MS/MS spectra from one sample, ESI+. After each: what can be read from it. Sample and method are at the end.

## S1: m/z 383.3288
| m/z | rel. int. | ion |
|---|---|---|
| 145.1011 | 17 | C11H13+ |
| 147.1155 | 12 | C11H15+ |
| 159.1160 | 19 | C12H15+ |
| 161.1310 | 12 | C12H17+ |
| 171.1132 | 10 |  |
| 173.1330 | 18 | C13H17+ |
| 185.1308 | 13 | C14H17+ |
| 199.1477 | 27 | C15H19+ |
| 201.1635 | 20 | C15H21+ |
| 213.1632 | 34 | C16H21+ |
| 215.1783 | 23 | C16H23+ |
| 227.1769 | 28 | C17H23+ |
| 229.1952 | 12 | C17H25+ |
| 239.1780 | 15 | C18H23+ |
| 253.1935 | 23 | C19H25+ |
| 254.2009 | 24 |  |
| 255.2081 | 32 | C19H27+ |
| 281.2246 | 40 | C21H29+ |
| 282.2299 | 17 |  |
| 283.2360 | 10 |  |
| 365.3177 | 100 | C27H41+ (H2O lost) |
| 366.3208 | 28 |  |
What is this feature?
The ion is C27H43O+. Possibly formed in the source. Confidence 1.00. RT 5.3 min.

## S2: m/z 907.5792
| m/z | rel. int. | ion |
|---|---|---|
| 155.0124 | 3 |  |
| 184.0637 | 4 |  |
| 198.0513 | 4 | C5H13NO5P+ |
| 216.0639 | 11 |  |
| 282.2797 | 7 | C18H36NO+ |
| 283.2830 | 5 |  |
| 313.2701 | 100 | C19H37O3+ |
| 314.2768 | 22 |  |
| 393.2358 | 9 |  |
| 394.2445 | 5 |  |
| 415.2260 | 3 |  |
| 433.2290 | 7 |  |
| 436.2811 | 18 |  |
| 437.2930 | 4 |  |
| 454.2896 | 49 |  |
| 455.2911 | 15 |  |
| 459.2441 | 4 |  |
| 473.3084 | 4 |  |
| 476.2697 | 13 |  |
| 477.2813 | 4 |  |
| 496.3234 | 7 |  |
| 518.3235 | 6 |  |
Identity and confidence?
The ion is C42H89N2O14P2+. Confidence 1.00. RT 5.9 min.

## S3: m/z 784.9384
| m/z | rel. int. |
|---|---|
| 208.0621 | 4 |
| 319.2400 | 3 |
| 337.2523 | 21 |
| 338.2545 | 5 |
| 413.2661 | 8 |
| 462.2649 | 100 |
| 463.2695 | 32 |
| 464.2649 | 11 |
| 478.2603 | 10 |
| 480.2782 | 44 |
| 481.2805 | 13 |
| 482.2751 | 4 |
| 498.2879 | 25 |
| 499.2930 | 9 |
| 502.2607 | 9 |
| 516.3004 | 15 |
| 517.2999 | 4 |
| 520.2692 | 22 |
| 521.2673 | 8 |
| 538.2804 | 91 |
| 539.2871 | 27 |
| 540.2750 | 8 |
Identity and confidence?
No annotation. RT 4.0 min.

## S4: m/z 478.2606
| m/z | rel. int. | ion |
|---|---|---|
| 126.0211 | 91 | C2H8NO3S+ |
| 143.0842 | 26 | C11H11+ |
| 145.0965 | 25 |  |
| 155.0828 | 19 |  |
| 157.1014 | 31 | C12H13+ |
| 169.0988 | 24 | C13H13+ |
| 183.1160 | 28 | C14H15+ |
| 185.1313 | 25 | C14H17+ |
| 197.1333 | 23 |  |
| 199.1518 | 22 | C12H23S+ |
| 208.0644 | 100 | C7H14NO4S+ |
| 209.1286 | 35 |  |
| 211.1416 | 31 |  |
| 225.1630 | 30 | C17H21+ |
| 227.1436 | 18 |  |
| 235.1470 | 20 | C18H19+ |
| 239.1772 | 19 | C18H23+ |
| 252.1880 | 31 |  |
| 253.1572 | 18 | C18H21O+ |
| 317.2206 | 18 |  |
| 335.2309 | 32 |  |
| 460.2523 | 20 | C26H38NO4S+ (H2O lost) |
Which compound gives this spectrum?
The ion is C26H40NO5S+. Possibly formed in the source. Confidence 0.99. RT 3.6 min.

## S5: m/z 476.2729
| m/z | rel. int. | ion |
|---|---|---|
| 120.9619 | 6 |  |
| 176.9909 | 4 | C3H7NaO5P+ |
| 195.0020 | 33 | C3H9NaO6P+ |
| 239.2390 | 3 |  |
| 241.1989 | 3 |  |
| 306.2687 | 5 |  |
| 313.2133 | 8 |  |
| 313.2715 | 52 | C19H37O3+ |
| 314.2791 | 17 |  |
| 315.2779 | 4 |  |
| 346.3432 | 3 |  |
| 353.2569 | 7 |  |
| 378.3109 | 2 |  |
| 415.2215 | 18 | C19H37NaO6P+ (C2H7NO lost) |
| 416.2281 | 6 |  |
| 423.3242 | 2 |  |
| 433.2304 | 100 | C19H39NaO7P+ (C2H5N lost) |
| 434.2266 | 18 |  |
| 435.2402 | 4 |  |
| 473.3268 | 16 |  |
| 474.2729 | 2 |  |
| 474.3298 | 6 |  |
Annotation?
Tentative: LPE 16:0 (C21H44NO7P, [M+Na]+). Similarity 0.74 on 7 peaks. RT 5.9 min.

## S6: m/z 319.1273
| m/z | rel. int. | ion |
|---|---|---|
| 182.0925 | 4 |  |
| 185.1107 | 4 |  |
| 198.0790 | 8 |  |
| 200.1062 | 5 | C13H14NO+ |
| 209.1064 | 4 |  |
| 210.0924 | 4 | C14H12NO+ |
| 212.0949 | 12 |  |
| 213.1012 | 27 | C13H13N2O+ |
| 225.0679 | 6 |  |
| 226.0721 | 40 |  |
| 227.0761 | 8 |  |
| 227.1147 | 10 | C14H15N2O+ (C2H4O4 lost) |
| 228.0935 | 5 |  |
| 229.0970 | 14 | C13H13N2O2+ (C3H6O3 lost) |
| 240.0888 | 22 |  |
| 241.0956 | 100 | C14H13N2O2+ (C2H6O3 lost) |
| 242.0993 | 16 |  |
| 255.1114 | 20 | C15H15N2O2+ (CH2O2 + H2O lost) |
| 256.0961 | 33 | C15H14NO3+ (CH5NO2 lost) |
| 257.0951 | 4 |  |
| 283.1056 | 19 | C16H15N2O3+ (2 H2O lost) |
| 284.1044 | 7 |  |
Best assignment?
Likely formula C16H18N2O5 ([M+H]+, ion C16H19N2O5+). Confidence 0.94. RT 3.3 min.
Possible structures for C16H18N2O5 [M+H]+ (probability): C=CC1=C(C)C(O)(C=C2NC(=O)C(CCC(=O)O)=C2C)NC1=O: 0.10; C=CC1=C(C)C(=O)NC1(O)C=C1NC(=O)C(CCC(=O)O)=C1C: 0.08; C=CC1=C(C)C(=O)NC1=CC1(O)NC(=O)C(CCC(=O)O)=C1C: 0.05; something else: 0.77

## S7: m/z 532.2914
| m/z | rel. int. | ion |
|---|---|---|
| 126.0195 | 79 |  |
| 148.0035 | 30 |  |
| 159.1172 | 29 | C12H15+ |
| 199.1479 | 29 | C15H19+ |
| 208.0630 | 68 | C7H14NO4S+ |
| 209.1301 | 23 | C16H17+ |
| 211.1463 | 40 | C16H19+ |
| 227.1404 | 29 | C16H19O+ |
| 305.2203 | 33 |  |
| 307.2440 | 22 |  |
| 317.2265 | 22 |  |
| 323.2356 | 60 |  |
| 324.2400 | 30 |  |
| 333.2197 | 27 |  |
| 335.2364 | 100 |  |
| 351.2253 | 33 |  |
| 353.2482 | 37 |  |
| 460.2494 | 61 | C26H38NO4S+ (H8O4 lost) |
| 476.2508 | 23 |  |
| 478.2609 | 36 | C26H40NO5S+ (3 H2O lost) |
| 479.2592 | 26 |  |
| 494.2510 | 24 |  |
What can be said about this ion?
Likely formula C26H45NO8S ([M+H]+, ion C26H46NO8S+). Confidence 0.91. RT 3.6 min.
Possible structures for C26H45NO8S [M+H]+ (probability): CC(CCC(=O)NCCS(=O)(=O)O)C1CCC2C3C(O)CC4C(O)C(O)CCC4(C)C3CC(O)C12C: 0.08; CC(CCC(=O)NCCS(=O)(=O)O)C1CCC2(O)C3C(O)CC4CC(O)CC(O)C4(C)C3CCC12C: 0.08; something else: 0.84

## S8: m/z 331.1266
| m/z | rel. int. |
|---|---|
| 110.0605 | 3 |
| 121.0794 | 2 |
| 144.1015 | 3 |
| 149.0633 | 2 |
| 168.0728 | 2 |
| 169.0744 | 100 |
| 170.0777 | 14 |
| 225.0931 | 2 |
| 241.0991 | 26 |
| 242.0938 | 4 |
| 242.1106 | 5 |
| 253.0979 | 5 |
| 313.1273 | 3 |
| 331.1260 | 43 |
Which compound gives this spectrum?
No confident match or formula. RT 3.2 min.

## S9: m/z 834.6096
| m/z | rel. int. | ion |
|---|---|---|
| 337.2515 | 4 | C24H33O+ |
| 355.2611 | 100 | C24H35O2+ |
| 356.2641 | 26 |  |
| 357.2673 | 4 |  |
| 373.2715 | 100 | C24H37O3+ |
| 374.2743 | 25 |  |
| 375.2798 | 4 |  |
| 391.2837 | 8 | C24H39O4+ |
| 426.3185 | 26 | C24H44NO5+ |
| 427.3228 | 7 |  |
| 431.2758 | 3 |  |
Annotation?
The ion is C48H84NO10+. Class: Steroids and steroid derivatives. Confidence 0.97. RT 5.0 min.

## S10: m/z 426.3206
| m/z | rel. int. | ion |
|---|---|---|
| 107.0861 | 10 | C8H11+ |
| 133.1014 | 10 | C10H13+ |
| 145.0955 | 12 |  |
| 157.1025 | 6 |  |
| 159.1183 | 13 |  |
| 161.1306 | 7 | C12H17+ |
| 185.1313 | 6 | C14H17+ |
| 199.1485 | 10 | C15H19+ |
| 201.1664 | 8 |  |
| 211.1492 | 8 | C16H19+ |
| 213.1566 | 14 |  |
| 227.1486 | 8 |  |
| 227.1796 | 12 | C17H23+ |
| 245.1557 | 10 |  |
| 247.1663 | 7 |  |
| 253.1913 | 6 |  |
| 254.2006 | 6 |  |
| 273.1874 | 9 |  |
| 337.2519 | 7 | C24H33O+ (H11NO4 lost) |
| 355.2610 | 100 | C24H35O2+ (H9NO3 lost) |
| 356.2625 | 20 |  |
| 373.2675 | 14 |  |
What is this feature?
cholic acid, CC(CCC(=O)O)C1CCC2C3C(O)CC4CC(O)CCC4(C)C3CC(O)C12C or a close isomer (C24H40O5, [M+NH4]+). Class: Steroids and steroid derivatives. Confidence 0.95. RT 5.0 min.
Possible structures for C24H40O5 [M+NH4]+ (probability): cholic acid, CC(CCC(=O)O)C1CCC2C3C(O)CC4CC(O)CCC4(C)C3CC(O)C12C: 0.43; Muricholic acid, CC(CCC(=O)O)C1CCC2C3C(O)C(O)C4CC(O)CCC4(C)C3CCC12C: 0.10; CC(CCC(=O)O)C1C(O)CC2C3C(O)CC4CCCCC4(C)C3CC(O)C21C: 0.07; CC(CCC(=O)O)C1CC(O)C2C3CCC4CC(O)CCC4(C)C3C(O)CC12C: 0.05; 1,3,12-Trihydroxycholan-24-oic acid, CC(CCC(=O)O)C1CCC2C3CCC4CC(O)CC(O)C4(C)C3CC(O)C12C: 0.04; something else: 0.31

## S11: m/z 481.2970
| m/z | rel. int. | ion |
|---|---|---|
| 107.0844 | 15 | C8H11+ |
| 133.0996 | 15 | C10H13+ |
| 145.1005 | 28 | C11H13+ |
| 147.1169 | 37 | C11H15+ |
| 159.1170 | 32 | C12H15+ |
| 161.1302 | 15 | C12H17+ |
| 173.1317 | 21 | C13H17+ |
| 187.1469 | 18 | C14H19+ |
| 199.1480 | 16 | C15H19+ |
| 201.1625 | 16 | C15H21+ |
| 213.1620 | 29 | C16H21+ |
| 215.1772 | 16 | C16H23+ |
| 227.1772 | 17 | C17H23+ |
| 253.1911 | 28 | C19H25+ |
| 255.2085 | 34 | C19H27+ |
| 257.2244 | 22 | C19H29+ |
| 271.2372 | 14 |  |
| 281.2243 | 14 | C21H29+ |
| 365.3167 | 100 |  |
| 366.3207 | 28 |  |
| 383.3290 | 44 | C27H43O+ (H2O4S lost) |
| 463.2843 | 31 | C27H43O4S+ (H2O lost) |
What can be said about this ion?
Level 3: related to the [M+H-2H2O]+ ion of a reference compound, CC(CCCC(C)(O)COS(=O)(=O)O)C1CCC2C3C(O)CC4CC(O)CCC4(C)C3CC(O)C12C, with -O (-15.9949 Da). That gives C27H45O5S+. The formula is firmer than the structure. RT 5.4 min.

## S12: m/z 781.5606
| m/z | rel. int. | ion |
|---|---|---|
| 213.1632 | 5 | C16H21+ |
| 254.2014 | 2 |  |
| 255.2086 | 9 | C19H27+ |
| 337.2515 | 12 | C24H33O+ |
| 338.2527 | 3 |  |
| 355.2608 | 100 | C24H35O2+ |
| 356.2649 | 27 |  |
| 357.2701 | 3 |  |
| 373.2711 | 16 | C24H37O3+ |
| 374.2742 | 4 |  |
Identity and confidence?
The ion is C48H77O8+. Confidence 1.00. RT 5.1 min.
Possible structures for C24H38O4 [2M+H]+ (probability): Apocholic acid, CC(CCC(=O)O)C1CCC2=C3CCC4CC(O)CCC4(C)C3CC(O)C21C: 0.30; 7alpha,12alpha-Dihydroxy-5beta-chol-3-en-24-oic Acid, CC(CCC(=O)O)C1CCC2C3C(O)CC4C=CCCC4(C)C3CC(O)C12C: 0.04; something else: 0.66

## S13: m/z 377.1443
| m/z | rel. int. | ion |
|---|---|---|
| 144.0810 | 2 |  |
| 172.0849 | 9 | C10H10N3+ |
| 173.0810 | 2 |  |
| 190.1001 | 2 |  |
| 198.0598 | 2 |  |
| 200.0761 | 3 |  |
| 214.0994 | 2 |  |
| 216.0775 | 11 |  |
| 217.0816 | 2 |  |
| 218.0952 | 2 |  |
| 229.0859 | 2 |  |
| 243.0858 | 100 |  |
| 244.0903 | 18 |  |
| 359.1342 | 6 | C17H19N4O5+ (H2O lost) |
| 377.1444 | 22 | precursor |
What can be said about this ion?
Best structure, with high confidence: Riboflavin, Cc1cc2nc3c(=O)[nH]c(=O)nc-3n(CC(O)C(O)C(O)CO)c2cc1C (C17H20N4O6, [M+H]+). Confidence 0.93. RT 2.8 min.
Possible structures for C17H20N4O6 [M+H]+ (probability): Riboflavin, Cc1cc2nc3c(=O)[nH]c(=O)nc-3n(CC(O)C(O)C(O)CO)c2cc1C: 0.93; something else: 0.07

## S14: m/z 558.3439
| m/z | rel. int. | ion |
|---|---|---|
| 126.0205 | 31 | C2H8NO3S+ |
| 145.1008 | 18 | C11H13+ |
| 159.1168 | 21 | C12H15+ |
| 173.1307 | 9 | C13H17+ |
| 187.1450 | 11 |  |
| 199.1485 | 17 |  |
| 201.1640 | 15 |  |
| 213.1616 | 20 | C16H21+ |
| 215.1798 | 13 |  |
| 227.1789 | 11 | C17H23+ |
| 241.1937 | 17 | C18H25+ |
| 250.1070 | 19 |  |
| 253.1940 | 26 | C19H25+ |
| 255.2082 | 14 | C19H27+ |
| 281.2249 | 13 | C21H29+ |
| 379.2985 | 40 |  |
| 380.3010 | 10 |  |
| 457.3238 | 12 |  |
| 502.2997 | 23 |  |
| 504.3142 | 100 | C29H46NO4S+ (3 H2O lost) |
| 505.3141 | 31 | C26H49O7S+ (C3H3N lost) |
| 522.3251 | 10 | C29H48NO5S+ (2 H2O lost) |
Which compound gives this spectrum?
Level 3: related to the [M+H]+ ion of a known compound, CC(CCC(O)C(C)C(=O)NCCS(=O)(=O)O)C1CCC2C3C(O)CC4CC(O)CCC4(C)C3CC(O)C12C, with -O (-15.9949 Da). Likely C29H51NO7S, observed as [M+H]+. Probably one oxygen fewer (a deoxy form); the site is not known. The link is tentative. RT 5.0 min.

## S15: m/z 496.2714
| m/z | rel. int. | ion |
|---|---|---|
| 105.0692 | 39 | C8H9+ |
| 119.0832 | 20 | C9H11+ |
| 126.0207 | 100 | C2H8NO3S+ |
| 131.0836 | 36 | C10H11+ |
| 143.0871 | 22 | C8H15S+ |
| 155.0845 | 19 | C12H11+ |
| 157.1004 | 81 | C12H13+ |
| 175.1457 | 18 | C13H19+ |
| 187.1468 | 18 | C14H19+ |
| 191.1434 | 15 |  |
| 197.1328 | 30 |  |
| 199.1472 | 33 | C15H19+ |
| 208.0630 | 51 | C7H14NO4S+ |
| 209.1322 | 30 | C16H17+ |
| 211.1494 | 25 | C13H23S+ |
| 213.1634 | 20 | C16H21+ |
| 217.1573 | 29 | C15H21O+ |
| 225.1630 | 22 | C17H21+ |
| 227.1429 | 22 |  |
| 317.2251 | 28 |  |
| 335.2327 | 49 | C24H31O+ |
| 460.2523 | 22 | C26H38NO4S+ (2 H2O lost) |
Annotation?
The ion is C26H42NO6S+. Confidence 1.00. RT 5.2 min.

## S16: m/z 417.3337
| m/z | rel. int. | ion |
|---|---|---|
| 107.0841 | 27 | C8H11+ |
| 109.0984 | 48 |  |
| 133.1001 | 26 | C10H13+ |
| 145.1014 | 30 | C11H13+ |
| 147.1156 | 35 | C11H15+ |
| 157.1026 | 31 |  |
| 159.1179 | 36 |  |
| 171.1166 | 30 | C13H15+ |
| 185.1325 | 30 | C14H17+ |
| 197.1330 | 33 | C15H17+ |
| 199.1451 | 32 | C15H19+ |
| 211.1486 | 45 | C16H19+ |
| 213.1635 | 45 | C16H21+ |
| 225.1636 | 32 | C17H21+ |
| 251.1808 | 35 |  |
| 253.1935 | 77 |  |
| 255.2112 | 44 | C19H27+ |
| 281.2269 | 27 |  |
| 363.3006 | 100 | C27H39+ (3 H2O lost) |
| 364.3048 | 33 |  |
| 379.3004 | 32 |  |
| 381.3138 | 40 | C27H41O+ (2 H2O lost) |
Best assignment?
The ion is C27H45O3+. Confidence 0.99. RT 5.0 min.

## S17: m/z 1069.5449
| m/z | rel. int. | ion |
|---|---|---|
| 208.0646 | 13 |  |
| 337.2462 | 12 |  |
| 462.2662 | 100 |  |
| 463.2722 | 31 |  |
| 480.2753 | 51 |  |
| 481.2788 | 22 |  |
| 498.2904 | 51 |  |
| 499.2967 | 12 |  |
| 500.2134 | 54 |  |
| 500.2961 | 13 |  |
| 516.2989 | 41 |  |
| 517.3029 | 18 |  |
| 518.2128 | 26 |  |
| 518.3009 | 13 |  |
| 520.2625 | 14 |  |
| 538.2792 | 64 |  |
| 539.2926 | 17 |  |
| 554.2646 | 31 |  |
| 554.3105 | 15 |  |
| 961.4872 | 13 |  |
| 1015.5012 | 12 |  |
| 1051.5382 | 13 | C52H88KN2O13S2+ (H2O lost) |
Annotation?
The ion is C52H90KN2O14S2+. Another ion of the same compound would help confirm this. Confidence 0.92. RT 4.2 min.

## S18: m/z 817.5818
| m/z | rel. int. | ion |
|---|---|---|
| 245.1484 | 2 |  |
| 319.2383 | 2 |  |
| 337.2507 | 4 | C24H33O+ |
| 355.2611 | 100 | C24H35O2+ |
| 356.2652 | 26 |  |
| 357.2722 | 3 |  |
| 373.2716 | 50 | C24H37O3+ |
| 374.2737 | 13 |  |
Identity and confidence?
The ion is C48H81O10+. Class: Steroids and steroid derivatives. Confidence 1.00. RT 5.0 min.
Possible structures for C24H40O5 [2M+H]+ (probability): cholic acid, CC(CCC(=O)O)C1CCC2C3C(O)CC4CC(O)CCC4(C)C3CC(O)C12C: 0.30; something else: 0.70

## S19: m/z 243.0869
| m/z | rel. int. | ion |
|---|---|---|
| 103.0495 | 4 |  |
| 118.0653 | 3 | C8H8N+ |
| 130.0617 | 5 |  |
| 145.0746 | 12 | C9H9N2+ (C3H2N2O2 lost) |
| 146.0759 | 2 |  |
| 157.0643 | 4 |  |
| 170.0721 | 22 |  |
| 171.0634 | 2 |  |
| 172.0860 | 88 | C10H10N3+ (C2HNO2 lost) |
| 173.0895 | 11 |  |
| 182.0706 | 3 |  |
| 190.0996 | 4 |  |
| 198.0648 | 47 | C11H8N3O+ (CH3NO lost) |
| 199.0707 | 6 |  |
| 200.0804 | 12 | C11H10N3O+ (HNCO lost) |
| 216.0754 | 100 | C11H10N3O2+ (HCN lost) |
| 217.0787 | 14 |  |
| 218.0900 | 3 |  |
| 243.0852 | 48 | precursor |
Identity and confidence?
[M+H]+, C12H10N4O2, Cc1cc2nc3[nH]c(=O)[nH]c(=O)c3nc2cc1C, lumichrome [level 2]. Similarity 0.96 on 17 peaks. RT 3.4 min.

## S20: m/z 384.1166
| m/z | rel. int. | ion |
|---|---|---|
| 102.0533 | 5 |  |
| 116.0712 | 7 |  |
| 153.1095 | 4 |  |
| 154.1051 | 4 |  |
| 162.0745 | 18 | C6H12NO4+ |
| 173.0892 | 5 |  |
| 176.1060 | 5 |  |
| 184.0986 | 6 |  |
| 187.1049 | 5 |  |
| 188.0553 | 22 |  |
| 192.0421 | 7 |  |
| 192.0557 | 8 |  |
| 204.0867 | 5 |  |
| 206.0667 | 12 |  |
| 234.0086 | 5 |  |
| 234.0620 | 11 |  |
| 252.0687 | 100 |  |
| 253.0655 | 14 |  |
| 270.1464 | 5 |  |
| 287.0901 | 6 |  |
| 355.9503 | 4 |  |
| 384.1210 | 4 |  |
What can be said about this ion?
Level 3: C14H17N5O8 | [M+H]+ | S-N6-succinyladenosine or isomer | O=C(O)CC(Nc1ncnc2c1ncn2C1OC(CO)C(O)C1O)C(=O)O. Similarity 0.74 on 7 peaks. RT 0.8 min.

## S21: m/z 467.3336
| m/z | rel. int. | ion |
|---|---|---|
| 109.1017 | 47 |  |
| 121.1021 | 38 | C9H13+ |
| 133.0987 | 37 | C10H13+ |
| 143.0867 | 34 |  |
| 145.0999 | 51 | C11H13+ |
| 147.1169 | 53 | C11H15+ |
| 159.1143 | 58 | C12H15+ |
| 171.1189 | 40 |  |
| 173.1324 | 39 | C13H17+ |
| 199.1385 | 37 |  |
| 201.1612 | 36 | C15H21+ |
| 213.1638 | 62 | C16H21+ |
| 227.1821 | 63 |  |
| 253.1953 | 100 | C19H25+ |
| 255.2087 | 78 | C19H27+ |
| 281.2249 | 42 |  |
| 351.3022 | 94 | C26H39+ |
| 379.2956 | 37 |  |
| 381.3147 | 91 |  |
| 395.2911 | 48 | C27H39O2+ (H8O4 lost) |
| 399.3231 | 46 |  |
| 413.3042 | 68 | C27H41O3+ (3 H2O lost) |
What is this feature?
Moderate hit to Varanic acid, CC(CCC(O)C(C)C(=O)O)C1CCC2C3C(O)CC4CC(O)CCC4(C)C3CC(O)C12C; C27H46O6 as [M+H]+. The formula is firmer than the structure. RT 5.1 min.

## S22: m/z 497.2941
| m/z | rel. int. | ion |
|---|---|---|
| 126.0201 | 75 |  |
| 145.0998 | 36 | C11H13+ |
| 147.1156 | 29 | C11H15+ |
| 148.0023 | 31 |  |
| 159.1170 | 38 | C12H15+ |
| 161.1313 | 33 | C12H17+ |
| 171.1176 | 27 |  |
| 199.1478 | 36 | C15H19+ |
| 201.1622 | 63 | C15H21+ |
| 208.0629 | 99 |  |
| 211.1492 | 46 |  |
| 213.1627 | 69 | C16H21+ |
| 215.1781 | 61 | C16H23+ |
| 227.1775 | 27 | C17H23+ |
| 253.1954 | 33 |  |
| 339.2642 | 44 | C24H35O+ |
| 363.3025 | 45 | C24H43S+ |
| 381.3130 | 93 | C24H45OS+ |
| 382.3156 | 28 |  |
| 399.3235 | 100 | C27H43O2+ (H2O4S lost) |
| 400.3286 | 30 |  |
| 464.2816 | 92 |  |
Annotation?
The ion is C27H45O6S+. Confidence 0.95. RT 4.8 min.

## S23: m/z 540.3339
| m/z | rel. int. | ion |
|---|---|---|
| 126.0209 | 24 | C2H8NO3S+ |
| 145.1007 | 34 | C11H13+ |
| 157.0982 | 8 |  |
| 159.1169 | 24 | C12H15+ |
| 161.1295 | 8 |  |
| 171.1119 | 10 |  |
| 173.1309 | 10 | C13H17+ |
| 185.1321 | 12 | C14H17+ |
| 199.1467 | 17 | C15H19+ |
| 213.1634 | 21 | C16H21+ |
| 222.0793 | 8 |  |
| 227.1780 | 21 | C17H23+ |
| 241.1929 | 21 | C18H25+ |
| 250.1102 | 28 | C10H20NO4S+ |
| 253.1922 | 26 | C19H25+ |
| 255.2087 | 16 | C19H27+ |
| 269.1942 | 8 | C16H29OS+ |
| 379.2979 | 51 |  |
| 380.2989 | 14 |  |
| 504.3128 | 100 | C29H46NO4S+ (2 H2O lost) |
| 505.3146 | 35 |  |
| 506.3145 | 9 |  |
Which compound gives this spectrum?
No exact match. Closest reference: (((3a,7a,14a)-3,7,14-trihydroxy-24-oxocholan-24-yl)amino)ethanesulfonic acid, CC(CCC(=O)NCCS(=O)(=O)O)C1CCC2(O)C3C(O)CC4CC(O)CCC4(C)C3CCC12C ([M+H-H2O]+ 498.2884), shifted by +42.0470 (+C3H6). Ion formula C29H50NO6S+. The formula is firmer than the structure. RT 4.9 min.

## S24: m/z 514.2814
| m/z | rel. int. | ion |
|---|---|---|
| 126.0213 | 67 | C2H8NO3S+ |
| 157.0994 | 39 | C12H13+ |
| 159.1165 | 32 | C12H15+ |
| 185.1339 | 29 | C11H21S+ |
| 197.1304 | 22 | C15H17+ |
| 199.1477 | 53 | C15H19+ |
| 208.0616 | 33 | C7H14NO4S+ |
| 211.1476 | 100 | C16H19+ |
| 213.1634 | 43 | C16H21+ |
| 222.0777 | 22 | C8H16NO4S+ |
| 224.0578 | 40 | C7H14NO5S+ |
| 229.1561 | 35 | C16H21O+ |
| 250.0746 | 28 | C9H16NO5S+ |
| 253.1561 | 24 | C18H21O+ |
| 307.2399 | 31 | C23H31+ |
| 333.2173 | 24 | C24H29O+ |
| 335.2360 | 43 |  |
| 351.2292 | 67 | C24H31O2+ |
| 353.2399 | 30 |  |
| 369.2403 | 29 |  |
| 460.2458 | 27 |  |
| 478.2610 | 70 | C26H40NO5S+ (2 H2O lost) |
What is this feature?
The ion is C26H44NO7S+. Confidence 0.99. RT 3.6 min.
Possible structures (probability): CC(CC(O)C(=O)NCCS(=O)(=O)O)C1CCC2C3C(O)CC4CC(O)CCC4(C)C3CC(O)C12C as [M+H-H2O]+: 0.20; CC(C=CC(=O)NCCS(=O)(=O)O)C1CCC2C3C(O)C(O)C4CC(O)CCC4(C)C3CCC12C as [M+H]+: 0.04; something else: 0.76

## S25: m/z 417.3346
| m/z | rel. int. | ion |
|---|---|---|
| 109.0996 | 100 | C8H13+ |
| 145.0986 | 47 |  |
| 147.1186 | 25 |  |
| 157.1013 | 33 | C12H13+ |
| 169.1002 | 25 | C13H13+ |
| 183.1148 | 26 | C14H15+ |
| 185.1335 | 29 |  |
| 187.1470 | 31 | C14H19+ |
| 199.1451 | 39 | C15H19+ |
| 211.1456 | 26 | C16H19+ |
| 213.1641 | 53 | C16H21+ |
| 225.1607 | 41 | C17H21+ |
| 253.1958 | 48 |  |
| 255.1770 | 24 |  |
| 255.2109 | 51 | C19H27+ |
| 265.1914 | 28 |  |
| 271.2040 | 27 | C19H27O+ |
| 281.2241 | 38 |  |
| 363.3046 | 82 | C27H39+ (3 H2O lost) |
| 381.3139 | 55 | C27H41O+ (2 H2O lost) |
| 382.3163 | 32 |  |
| 417.3352 | 34 | precursor |
Best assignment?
The ion is C27H45O3+. Class: Steroids and steroid derivatives. Confidence 0.99. RT 5.9 min.

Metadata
Source given for the study: animalia
Acquired on: maXis
Preparation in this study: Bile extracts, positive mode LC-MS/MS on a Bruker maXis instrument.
Material: bile
Method: positive mode LC-MS/MS, maXis
Project: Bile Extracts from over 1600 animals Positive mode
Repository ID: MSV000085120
